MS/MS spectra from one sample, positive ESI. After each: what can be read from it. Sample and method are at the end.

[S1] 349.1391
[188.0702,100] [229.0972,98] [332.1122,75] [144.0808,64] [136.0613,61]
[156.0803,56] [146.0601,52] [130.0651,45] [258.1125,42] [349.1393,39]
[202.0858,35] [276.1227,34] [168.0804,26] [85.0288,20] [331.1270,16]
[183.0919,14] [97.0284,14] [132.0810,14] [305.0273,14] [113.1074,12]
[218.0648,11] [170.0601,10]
Ion formula C17H21N2O6+; adduct and structure open. Estimated probability 1.00. Eluted at 46 s.
Peaks:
  85.0288 C4H5O2+
  97.0284 C5H5O2+
  113.1074 C6H13N2+
  130.0651 C9H8N+
  132.0810 C9H10N+
  136.0613 C4H10NO4+
  144.0808 C10H10N+
  146.0601 C9H8NO+
  156.0803 C11H10N+
  168.0804 C12H10N+
  170.0601 C11H8NO+
  183.0919 C12H11N2+
  188.0702 C11H10NO2+
  202.0858 C12H12NO2+
  229.0972 C13H13N2O2+
  258.1125 C15H16NO3+
  276.1227 C15H18NO4+
  332.1122 C17H18NO6+
  349.1393 C17H21N2O6+ (precursor)

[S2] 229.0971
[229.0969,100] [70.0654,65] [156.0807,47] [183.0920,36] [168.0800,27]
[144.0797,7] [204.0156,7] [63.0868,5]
Ion formula C13H13N2O2+; adduct and structure open. Estimated probability 0.99. Eluted at 47 s.
Peaks:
  70.0654 C4H8N+
  156.0807 C11H10N+
  168.0800 C12H10N+
  183.0920 C12H11N2+
  229.0969 C13H13N2O2+ (precursor)

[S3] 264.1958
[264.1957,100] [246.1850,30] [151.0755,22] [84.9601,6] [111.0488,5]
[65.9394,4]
Ion C16H26NO2+, likely [M+H]+ of C16H25NO2; structure open. Estimated probability 0.75. Eluted at 208 s.
Candidates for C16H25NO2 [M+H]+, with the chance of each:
  Fawcettimine, CC1CC2CC(=O)C3CCCN4CCCC23C4(O)C1: 0.33
  Lycodoline, CC1CC2CC(=O)C3CCCN4CCCC2(O)C34C1: 0.17
  CC1CCC2(O)N3CCCC4C(=O)CC1C42CCC3: 0.05
  other: 0.45
Peaks:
  151.0755 C9H11O2+
  246.1850 C16H24NO+
  264.1957 C16H26NO2+ (precursor)

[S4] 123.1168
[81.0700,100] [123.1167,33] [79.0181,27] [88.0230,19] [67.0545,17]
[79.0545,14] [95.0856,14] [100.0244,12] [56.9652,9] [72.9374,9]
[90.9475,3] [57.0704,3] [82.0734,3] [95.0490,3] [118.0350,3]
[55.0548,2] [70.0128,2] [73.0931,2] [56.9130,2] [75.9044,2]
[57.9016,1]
Ion formula C9H15+; adduct and structure open. Estimated probability 1.00. Eluted at 226 s.
Peaks:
  67.0545 C5H7+
  79.0545 C6H7+
  81.0700 C6H9+
  95.0856 C7H11+
  123.1167 C9H15+ (precursor)

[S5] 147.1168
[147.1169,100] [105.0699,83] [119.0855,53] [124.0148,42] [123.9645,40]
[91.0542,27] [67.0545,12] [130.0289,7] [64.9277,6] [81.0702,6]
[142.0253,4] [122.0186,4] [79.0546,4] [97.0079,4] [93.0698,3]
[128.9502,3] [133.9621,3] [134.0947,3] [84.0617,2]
Ion formula C11H15+; adduct and structure open. Estimated probability 1.00. Eluted at 254 s.
Peaks:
  67.0545 C5H7+
  79.0546 C6H7+
  81.0702 C6H9+
  91.0542 C7H7+
  105.0699 C8H9+
  119.0855 C9H11+
  147.1169 C11H15+ (precursor)

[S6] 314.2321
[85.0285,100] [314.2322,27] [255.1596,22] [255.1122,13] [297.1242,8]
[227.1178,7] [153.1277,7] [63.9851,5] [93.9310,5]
Ion formula C17H32NO4+; adduct and structure open. Estimated probability 1.00. Eluted at 259 s.
Peaks:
  85.0285 C4H5O2+
  153.1277 C10H17O+
  255.1596 C14H23O4+
  314.2322 C17H32NO4+ (precursor)

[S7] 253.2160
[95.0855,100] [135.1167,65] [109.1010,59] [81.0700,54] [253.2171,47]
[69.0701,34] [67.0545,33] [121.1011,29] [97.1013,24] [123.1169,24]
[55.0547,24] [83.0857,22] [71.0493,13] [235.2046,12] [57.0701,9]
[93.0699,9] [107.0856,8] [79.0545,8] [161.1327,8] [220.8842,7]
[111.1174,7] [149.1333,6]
Ion formula C16H29O2+; adduct and structure open. Likely class: Fatty Acyls. Estimated probability 1.00. Eluted at 376 s.
Peaks:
  55.0547 C4H7+
  57.0701 C4H9+
  67.0545 C5H7+
  69.0701 C5H9+
  71.0493 C4H7O+
  79.0545 C6H7+
  81.0700 C6H9+
  83.0857 C6H11+
  93.0699 C7H9+
  95.0855 C7H11+
  97.1013 C7H13+
  107.0856 C8H11+
  109.1010 C8H13+
  111.1174 C8H15+
  121.1011 C9H13+
  123.1169 C9H15+
  135.1167 C10H15+
  149.1333 C11H17+
  235.2046 C16H27O+
  253.2171 C16H29O2+ (precursor)

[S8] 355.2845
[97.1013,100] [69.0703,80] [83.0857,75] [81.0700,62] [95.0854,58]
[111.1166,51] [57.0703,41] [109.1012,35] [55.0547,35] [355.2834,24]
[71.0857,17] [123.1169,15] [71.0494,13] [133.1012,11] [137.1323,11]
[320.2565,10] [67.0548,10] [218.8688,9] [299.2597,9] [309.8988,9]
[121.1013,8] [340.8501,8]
Ion formula C21H39O4+; adduct and structure open. Estimated probability 1.00. Eluted at 395 s.
Peaks:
  55.0547 C4H7+
  57.0703 C4H9+
  67.0548 C5H7+
  69.0703 C5H9+
  71.0494 C4H7O+
  71.0857 C5H11+
  81.0700 C6H9+
  83.0857 C6H11+
  95.0854 C7H11+
  97.1013 C7H13+
  109.1012 C8H13+
  111.1166 C8H15+
  121.1013 C9H13+
  123.1169 C9H15+
  133.1012 C10H13+
  137.1323 C10H17+
  355.2834 C21H39O4+ (precursor)

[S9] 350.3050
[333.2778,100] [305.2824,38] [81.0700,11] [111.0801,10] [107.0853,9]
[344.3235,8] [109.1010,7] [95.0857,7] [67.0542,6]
Ion formula C22H40NO2+; adduct and structure open. Estimated probability 0.99. Eluted at 432 s.
Peaks:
  67.0542 C5H7+
  81.0700 C6H9+
  95.0857 C7H11+
  107.0853 C8H11+
  109.1010 C8H13+
  111.0801 C7H11O+
  333.2778 C22H37O2+

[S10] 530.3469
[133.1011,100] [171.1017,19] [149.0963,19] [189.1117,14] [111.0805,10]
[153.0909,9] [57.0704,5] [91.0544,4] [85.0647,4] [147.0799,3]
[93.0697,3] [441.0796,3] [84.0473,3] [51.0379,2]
Ion formula C31H48NO6+; adduct and structure open. Estimated probability 0.97. Eluted at 448 s.
Peaks:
  57.0704 C4H9+
  91.0544 C7H7+
  111.0805 C7H11O+
  133.1011 C10H13+
  149.0963 C10H13O+
  153.0909 C9H13O2+
  171.1017 C9H15O3+
  189.1117 C9H17O4+

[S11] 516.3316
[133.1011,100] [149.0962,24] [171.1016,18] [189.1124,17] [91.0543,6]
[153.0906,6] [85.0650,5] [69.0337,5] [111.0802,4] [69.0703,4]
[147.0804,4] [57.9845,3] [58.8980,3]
The ion is best explained as C30H46NO6+. Eluted at 449 s.
Peaks:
  69.0337 C4H5O+
  85.0650 C5H9O+
  91.0543 C7H7+
  111.0802 C7H11O+
  133.1011 C10H13+
  149.0962 C10H13O+
  153.0906 C9H13O2+
  171.1016 C9H15O3+
  189.1124 C9H17O4+

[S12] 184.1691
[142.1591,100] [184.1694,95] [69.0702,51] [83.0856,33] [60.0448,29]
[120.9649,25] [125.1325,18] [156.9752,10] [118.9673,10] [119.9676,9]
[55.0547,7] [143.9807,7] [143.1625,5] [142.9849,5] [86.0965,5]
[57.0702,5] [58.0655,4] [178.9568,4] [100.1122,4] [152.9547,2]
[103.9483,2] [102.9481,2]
Ion formula C11H22NO+; adduct and structure open. Estimated probability 0.99. Eluted at 708 s.
Peaks:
  55.0547 C4H7+
  57.0702 C4H9+
  58.0655 C3H8N+
  60.0448 C2H6NO+
  69.0702 C5H9+
  83.0856 C6H11+
  86.0965 C5H12N+
  125.1325 C9H17+
  142.1591 C9H20N+
  184.1694 C11H22NO+ (precursor)

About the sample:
Organism or sample type: Rattus norvegicus
Instrument: Q Exactive
Preparation in this study: Plasma extracted with methanol-water (4:1); reverse-phase C18 LC-MS/MS, positive electrospray, Q Exactive.
Sample: treatment: control diet; latitude and longitude as deposited: 40.10 N, 102.50 W; light cycle: circadian disruption; strain: Sprague-Dawley; method: C18 reverse phase, positive mode, Q Exactive; time: day 60; extract: methanol-water (4:1); material: blood plasma
Dataset: ONR Primary - Rat - plasma
Accession: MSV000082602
